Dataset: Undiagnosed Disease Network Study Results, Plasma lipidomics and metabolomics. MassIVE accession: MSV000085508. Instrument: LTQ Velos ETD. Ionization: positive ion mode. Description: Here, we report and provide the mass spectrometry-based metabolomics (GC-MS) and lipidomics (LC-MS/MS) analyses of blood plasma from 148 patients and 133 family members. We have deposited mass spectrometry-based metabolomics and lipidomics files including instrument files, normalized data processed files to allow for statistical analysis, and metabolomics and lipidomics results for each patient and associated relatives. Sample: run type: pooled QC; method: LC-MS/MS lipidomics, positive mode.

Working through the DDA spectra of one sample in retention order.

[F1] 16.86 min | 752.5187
146.9817:100[C2H5NaO4P+] 465.2374:7[C23H39NaO6P+] 547.4720:50[C35H63O4+] 548.4748:9 569.4534:100 570.4567:17 693.4462:28[C37H67NaO8P+] 694.4507:6 752.5190:10[C40H76NNaO8P+ (precursor)]
Which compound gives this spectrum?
C40H76NNaO8P+; most likely C40H76NO8P as [M+Na]+. No structure assigned. Likely class: Glycerophospholipids.

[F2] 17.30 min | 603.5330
93.0695:7[C7H9+] 95.0852:41[C7H11+] 97.1008:12[C7H13+] 109.1009:30[C8H13+] 111.1165:6[C8H15+] 121.1010:8[C9H13+] 123.1166:20[C9H15+] 133.1010:6[C10H13+] 135.1167:6[C10H15+] 137.1324:10[C10H17+] 175.1479:6[C13H19+] 263.2365:15[C18H31O+] 267.2679:7[C18H35O+] 603.5336:100[C39H71O4+ (precursor)]
What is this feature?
C39H71O4+; most likely C39H72O5 as [M+H-H2O]+. No structure assigned. Likely class: Glycerolipids.

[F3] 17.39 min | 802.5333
146.9817:57[C2H5NaO4P+] 313.2737:10[C19H37O3+] 487.2220:6[C25H37NaO6P+] 597.4877:15[C39H65O4+] 598.4915:5 619.4695:100 620.4728:27 743.4617:12[C41H69NaO8P+]
Annotation?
C44H78NNaO8P+; most likely C44H78NO8P as [M+Na]+. No structure assigned. Likely class: Glycerophospholipids.

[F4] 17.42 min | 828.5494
146.9817:40[C2H5NaO4P+] 337.2734:6[C21H37O3+] 623.5029:14[C41H67O4+] 645.4841:100 769.4774:12[C43H71NaO8P+]
Identity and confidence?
C46H80NNaO8P+; most likely C46H80NO8P as [M+Na]+. No structure assigned. Likely class: Glycerophospholipids.

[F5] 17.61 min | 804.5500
146.9817:63[C2H5NaO4P+] 465.2374:5 599.5034:28[C39H67O4+] 600.5071:8 621.4846:100 622.4882:27 745.4773:39[C41H71NaO8P+] 746.4821:11 804.5503:18[C44H80NNaO8P+ (precursor)]
Identity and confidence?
C44H80NNaO8P+; most likely C44H80NO8P as [M+Na]+. No structure assigned. Likely class: Glycerophospholipids.

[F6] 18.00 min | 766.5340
146.9817:89[C2H5NaO4P+] 184.0732:8 465.2373:6[C23H39NaO6P+] 561.4872:50[C36H65O4+] 583.4690:100 707.4619:29[C38H69NaO8P+] 766.5343:10[C41H78NNaO8P+ (precursor)]
What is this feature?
C41H78NNaO8P+; most likely C41H78NO8P as [M+Na]+. No structure assigned. Likely class: Glycerophospholipids.

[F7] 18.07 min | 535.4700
93.0694:5[C7H9+] 95.0851:29[C7H11+] 97.1008:17[C7H13+] 107.0852:5[C8H11+] 109.1009:32[C8H13+] 111.1165:9[C8H15+] 121.1010:23[C9H13+] 123.1166:14[C9H15+] 135.1166:19[C10H15+] 149.1323:6[C11H17+] 191.1792:11[C14H23+] 209.1896:22[C14H25O+] 253.2522:10[C17H33O+] 535.4710:100[C34H63O4+ (precursor)]
Best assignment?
The ion is C34H63O4+.

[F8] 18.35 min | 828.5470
146.9815:38[C2H5NaO4P+] 513.2365:4[C27H39NaO6P+] 623.5024:20 645.4837:100 769.4769:11[C43H71NaO8P+]
What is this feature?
C46H80NNaO8P+; most likely C46H80NO8P as [M+Na]+. No structure assigned. Likely class: Glycerophospholipids.

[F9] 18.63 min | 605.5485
95.0851:29[C7H11+] 97.1007:15[C7H13+] 109.1009:21[C8H13+] 111.1165:10[C8H15+] 121.1009:13[C9H13+] 123.1166:11[C9H15+] 135.1166:15[C10H15+] 137.1323:6[C10H17+] 149.1323:7[C11H17+] 151.1478:4[C11H19+] 247.2415:8[C18H31+] 265.2520:18[C18H33O+] 267.2675:7[C18H35O+] 605.5492:100[C39H73O4+ (precursor)]
Identity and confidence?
C39H73O4+; most likely C39H74O5 as [M+H-H2O]+. No structure assigned. Likely class: Glycerolipids.

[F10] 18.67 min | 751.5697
146.9816:11[C2H5NaO4P+] 568.5056:100 692.4973:39[C38H72NNaO6P+]
What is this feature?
[M+Na]+ of SM 36:2;O2, C41H81N2O6P.

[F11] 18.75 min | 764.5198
91.0538:8[C7H7+] 93.0695:7[C7H9+] 95.0852:12[C7H11+] 105.0696:6[C8H9+] 109.1009:8[C8H13+] 117.0697:7[C9H9+] 119.0853:7[C9H11+] 131.0854:9[C10H11+] 145.1011:6[C11H13+] 184.0732:5 239.2368:7[C16H31O+] 313.2736:10[C19H37O3+] 354.2790:7[C24H36NO+] 623.5029:100[C41H67O4+]
Best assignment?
Level 3: PE 38:6 | C43H74NO8P | [M+H]+.

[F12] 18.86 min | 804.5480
146.9816:38[C2H5NaO4P+] 313.2733:7[C19H37O3+] 489.2368:5[C25H39NaO6P+] 599.5029:15[C39H67O4+] 621.4844:100 745.4770:17[C41H71NaO8P+] 804.5499:5[C44H80NNaO8P+ (precursor)]
Best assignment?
C44H80NNaO8P+; most likely C44H80NO8P as [M+Na]+. No structure assigned. Likely class: Glycerophospholipids.

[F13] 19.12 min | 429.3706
149.0958:8[C10H13O+] 163.1116:17[C11H15O+] 165.0907:100[C10H13O2+] 175.1114:6[C12H15O+] 177.0907:11[C11H13O2+] 191.1063:12[C12H15O2+] 205.1220:15[C13H17O2+] 219.1376:10[C14H19O2+] 233.1532:6[C15H21O2+] 429.3720:21[C29H49O2+ (precursor)]
What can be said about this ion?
The ion is C29H49O2+. Likely class: Prenol lipids.

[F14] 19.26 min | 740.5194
91.0537:10[C7H7+] 93.0694:6[C7H9+] 95.0851:14[C7H11+] 105.0695:8[C8H9+] 109.1008:10[C8H13+] 119.0852:14[C9H11+] 123.1165:6[C9H15+] 133.1008:10[C10H13+] 203.1790:17[C15H23+] 239.2365:10[C16H31O+] 313.2731:100[C19H37O3+] 330.2784:10[C22H36NO+] 367.2831:8[C22H39O4+] 599.5023:97[C39H67O4+]
Annotation?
[M+H]+ of PE 36:4, C41H74NO8P (rule-based lipid annotation). Sum composition; the individual chains are not resolved.

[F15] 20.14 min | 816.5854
97.1008:13[C7H13+] 111.1166:7[C8H15+] 146.9817:71[C2H5NaO4P+] 611.5391:32[C41H71O3+] 633.5213:100 634.5285:4 757.5138:93[C43H75NaO7P+] 816.5894:5[C46H84NNaO7P+ (precursor)]
Annotation?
C46H84NNaO7P+; most likely C46H84NO7P as [M+Na]+. No structure assigned. Likely class: Glycerophospholipids.

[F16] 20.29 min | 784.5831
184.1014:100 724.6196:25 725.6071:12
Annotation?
The ion is C44H83NO8P+. Likely class: Glycerophospholipids.

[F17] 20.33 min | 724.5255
93.0695:8[C7H9+] 95.0852:10[C7H11+] 105.0695:9[C8H9+] 107.0852:7[C8H11+] 119.0853:15[C9H11+] 121.1010:9[C9H13+] 129.0545:12[C6H9O3+] 131.0854:8[C10H11+] 133.1010:11[C10H13+] 203.1792:20[C15H23+] 266.2839:22[C18H36N+] 269.2259:9[C20H29+] 361.2732:100[C23H37O3+] 364.2606:39[C18H39NO4P+]
Best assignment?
The ion is C41H75NO7P+. Likely class: Glycerophospholipids.

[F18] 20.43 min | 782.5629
146.9817:100[C2H5NaO4P+] 184.0732:10 467.2525:6[C23H41NaO6P+] 577.5186:52[C37H69O4+] 599.5004:71 723.4927:20[C39H73NaO8P+] 782.5661:6[C42H82NNaO8P+ (precursor)]
Best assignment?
[M+Na]+ of PC 34:1, C42H82NO8P.

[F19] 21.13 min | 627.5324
91.0537:27[C7H7+] 93.0694:16[C7H9+] 95.0851:42[C7H11+] 97.1008:14[C7H13+] 105.0695:21[C8H9+] 109.1009:23[C8H13+] 119.0852:30[C9H11+] 123.1166:13[C9H15+] 131.0853:12[C10H11+] 133.1009:24[C10H13+] 203.1790:23[C15H23+] 341.3044:100[C21H41O3+] 395.3144:11[C24H43O4+] 627.5326:27[C41H71O4+ (precursor)]
Which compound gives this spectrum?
C41H71O4+; most likely C41H72O5 as [M+H-H2O]+. No structure assigned. Likely class: Glycerolipids.

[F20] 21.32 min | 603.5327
93.0695:7[C7H9+] 95.0852:40[C7H11+] 97.1009:13[C7H13+] 107.0853:7[C8H11+] 109.1010:28[C8H13+] 111.1166:6[C8H15+] 121.1011:8[C9H13+] 123.1167:20[C9H15+] 133.1011:6[C10H13+] 135.1167:8[C10H15+] 137.1324:9[C10H17+] 263.2366:14[C18H31O+] 267.2679:7[C18H35O+] 603.5340:100[C39H71O4+ (precursor)]
Which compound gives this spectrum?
C39H71O4+; most likely C39H72O5 as [M+H-H2O]+. No structure assigned. Likely class: Glycerolipids.

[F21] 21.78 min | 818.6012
146.9816:60[C2H5NaO4P+] 613.5543:29 635.5359:86 759.5280:100[C43H77NaO7P+] 818.6041:5[C46H86NNaO7P+ (precursor)]
Best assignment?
C46H86NNaO7P+; most likely C46H86NO7P as [M+Na]+. No structure assigned.

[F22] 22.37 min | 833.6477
146.9818:10[C2H5NaO4P+] 650.5844:100 774.5763:25[C44H82NNaO6P+]
Annotation?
C47H91N2NaO6P+; most likely C47H91N2O6P as [M+Na]+. No structure assigned. Likely class: Sphingolipids.

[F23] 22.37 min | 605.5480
93.0695:6[C7H9+] 95.0851:45[C7H11+] 97.1008:25[C7H13+] 109.1009:35[C8H13+] 111.1165:15[C8H15+] 121.1010:21[C9H13+] 123.1166:18[C9H15+] 135.1166:22[C10H15+] 137.1323:8[C10H17+] 149.1322:11[C11H17+] 247.2415:11[C18H31+] 265.2521:22[C18H33O+] 267.2675:9[C18H35O+] 605.5488:100[C39H73O4+ (precursor)]
Annotation?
C39H73O4+; most likely C39H74O5 as [M+H-H2O]+. No structure assigned. Likely class: Glycerolipids.

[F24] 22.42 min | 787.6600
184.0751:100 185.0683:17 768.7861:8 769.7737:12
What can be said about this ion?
Unassigned.

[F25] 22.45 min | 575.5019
93.0695:6[C7H9+] 95.0852:40[C7H11+] 97.1008:10[C7H13+] 109.1009:31[C8H13+] 121.1010:10[C9H13+] 123.1166:19[C9H15+] 135.1167:7[C10H15+] 137.1324:10[C10H17+] 149.1324:7[C11H17+] 239.2369:11[C16H31O+] 245.2261:8[C18H29+] 263.2365:26[C18H31O+] 313.2736:8[C19H37O3+] 575.5024:100[C37H67O4+ (precursor)]
What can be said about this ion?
The ion is C37H67O4+. Likely class: Glycerolipids.

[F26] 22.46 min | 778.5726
91.0538:6[C7H7+] 93.0695:6[C7H9+] 95.0852:5[C7H11+] 105.0695:5[C8H9+] 107.0853:5[C8H11+] 119.0853:6[C9H11+] 121.1011:4[C9H13+] 131.0854:5[C10H11+] 133.1010:5[C10H13+] 184.0732:8[C5H15NO4P+] 294.3151:15[C20H40N+] 359.2576:7[C23H35O3+] 387.2889:100[C25H39O3+] 392.2922:23[C20H43NO4P+]
Which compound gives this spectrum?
The ion is C45H81NO7P+. Likely class: Glycerophospholipids.

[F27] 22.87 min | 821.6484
146.9818:12[C2H5NaO4P+] 184.0732:16 638.5840:100 639.5876:25 762.5767:38[C43H82NNaO6P+] 763.5800:11
What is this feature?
C46H91N2NaO6P+; most likely C46H91N2O6P as [M+Na]+. No structure assigned.

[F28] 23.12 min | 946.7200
93.8810:6 184.0735:19[C9H12O4+•] 252.2679:8[C17H34N+] 262.2281:5 264.2679:100[C18H34N+] 282.2781:13[C18H36NO+] 306.0080:19[C9H8NO11+] 326.3414:5[C21H44NO+] 344.3923:4 520.4163:8 586.5916:13[C40H76NO+] 604.6010:44[C40H78NO2+] 888.5892:9 893.5893:5
Annotation?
C52H100NO13+; most likely C52H99NO13 as [M+H]+. No structure assigned. Likely class: Sphingolipids.

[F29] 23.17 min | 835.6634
146.9817:12[C2H5NaO4P+] 652.5997:100 653.6036:30 776.5922:39[C44H84NNaO6P+] 777.5960:13
Which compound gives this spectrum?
C47H93N2NaO6P+; most likely C47H93N2O6P as [M+Na]+. No structure assigned.

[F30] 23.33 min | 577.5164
95.0852:33[C7H11+] 97.1008:15[C7H13+] 109.1009:25[C8H13+] 111.1166:7[C8H15+] 121.1010:14[C9H13+] 123.1166:12[C9H15+] 135.1167:15[C10H15+] 137.1324:6[C10H17+] 149.1324:8[C11H17+] 151.1480:4[C11H19+] 239.2368:12[C16H31O+] 247.2417:8[C18H31+] 265.2521:16[C18H33O+] 577.5182:100[C37H69O4+ (precursor)]
Identity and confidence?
The ion is C37H69O4+. Likely class: Glycerolipids.

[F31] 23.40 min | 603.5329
93.0695:8[C7H9+] 95.0852:38[C7H11+] 97.1008:21[C7H13+] 107.0852:8[C8H11+] 109.1009:27[C8H13+] 111.1165:11[C8H15+] 121.1010:30[C9H13+] 123.1166:11[C9H15+] 135.1167:32[C10H15+] 149.1324:16[C11H17+] 163.1480:7[C12H19+] 247.2417:17[C18H31+] 265.2523:34[C18H33O+] 603.5339:100[C39H71O4+ (precursor)]
Annotation?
The ion is C39H71O4+. Likely class: Glycerolipids.

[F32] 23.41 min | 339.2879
93.0695:3[C7H9+] 95.0852:10[C7H11+] 97.1008:8[C7H13+] 107.0852:3[C8H11+] 109.1009:8[C8H13+] 111.1165:4[C8H15+] 121.1010:9[C9H13+] 123.1167:3[C9H15+] 135.1167:11[C10H15+] 149.1324:5[C11H17+] 163.1480:2[C12H19+] 247.2416:5[C18H31+] 265.2521:6[C18H33O+] 339.2887:100[C21H39O3+ (precursor)]
Annotation?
The ion is C21H39O3+.

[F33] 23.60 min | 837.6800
146.9818:24[C2H5NaO4P+] 184.0732:6 632.6339:7[C42H82NO2+] 654.6141:100[C42H81NNaO2+] 655.6190:15 778.6065:46[C44H86NNaO6P+] 779.6125:7 837.6780:4[C47H95N2NaO6P+ (precursor)]
Best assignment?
C47H95N2NaO6P+; most likely C47H95N2O6P as [M+Na]+. No structure assigned. Likely class: Sphingolipids.
